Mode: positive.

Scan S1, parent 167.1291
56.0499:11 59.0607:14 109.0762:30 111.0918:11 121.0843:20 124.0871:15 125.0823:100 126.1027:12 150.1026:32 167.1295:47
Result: Composition C8H15N4+; not identified further. Estimated probability 0.98. Eluted at 4.7 min.
Annotated peaks: m/z 56.0499 C3H6N+; m/z 59.0607 C2H7N2+; m/z 109.0762 C6H9N2+; m/z 111.0918 C6H11N2+; m/z 124.0871 C6H10N3+; m/z 125.0823 C5H9N4+; m/z 126.1027 C6H12N3+; m/z 150.1026 C8H12N3+; m/z 167.1295 C8H15N4+ precursor

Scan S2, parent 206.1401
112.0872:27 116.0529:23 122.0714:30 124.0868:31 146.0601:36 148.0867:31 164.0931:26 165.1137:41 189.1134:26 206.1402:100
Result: Composition C10H16N5+; not identified further. Estimated probability 0.94. Eluted at 4.7 min.
Annotated peaks: m/z 112.0872 C5H10N3+; m/z 122.0714 C6H8N3+; m/z 124.0868 C6H10N3+; m/z 148.0867 C8H10N3+; m/z 164.0931 C7H10N5+; m/z 165.1137 C8H13N4+; m/z 189.1134 C10H13N4+; m/z 206.1402 C10H16N5+ precursor

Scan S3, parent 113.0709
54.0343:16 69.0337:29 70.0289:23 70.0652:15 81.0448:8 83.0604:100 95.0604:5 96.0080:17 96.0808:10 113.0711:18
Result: Likely formula C5H8N2O ([M+H]+, ion C5H9N2O+). Estimated probability 0.73. Eluted at 4.7 min.
Ranked candidates for C5H8N2O [M+H]+: 2H-pyrimidin-1-ylmethanol, OCN1C=CC=NC1: 13%; none of these: 87%
Annotated peaks: m/z 54.0343 C3H4N+; m/z 69.0337 C4H5O+; m/z 70.0289 C3H4NO+; m/z 70.0652 C4H8N+; m/z 81.0448 C4H5N2+; m/z 83.0604 C4H7N2+; m/z 95.0604 C5H7N2+; m/z 113.0711 C5H9N2O+ precursor

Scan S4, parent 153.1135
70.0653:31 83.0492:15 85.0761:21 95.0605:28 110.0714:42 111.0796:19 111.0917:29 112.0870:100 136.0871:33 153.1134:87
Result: Composition C7H13N4+; not identified further. Estimated probability 0.99. Eluted at 4.7 min.
Annotated peaks: m/z 70.0653 C4H8N+; m/z 85.0761 C4H9N2+; m/z 95.0605 C5H7N2+; m/z 110.0714 C5H8N3+; m/z 111.0917 C6H11N2+; m/z 112.0870 C5H10N3+; m/z 136.0871 C7H10N3+; m/z 153.1134 C7H13N4+ precursor

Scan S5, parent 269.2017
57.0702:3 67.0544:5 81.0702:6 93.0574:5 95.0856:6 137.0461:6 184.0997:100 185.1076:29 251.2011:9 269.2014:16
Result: Level 3: C18H24N2 | [M+H]+ | 6PPD or isomer | CC(C)CC(C)Nc1ccc(Nc2ccccc2)cc1. Eluted at 4.8 min.
Annotated peaks: m/z 184.0997 C12H12N2+•; m/z 185.1076 C12H13N2+; m/z 269.2014 C18H25N2+ precursor

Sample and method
Species: Mus musculus
Mass spectrometer: Q Exactive
Method: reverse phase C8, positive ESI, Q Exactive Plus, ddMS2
Time: 12 days post infection
Material: large intestine tissue
Treatment: uninfected control
Health: healthy
Setting: 7.5 cm from anus
Project: Mice GIMap Large-Intestine Positive
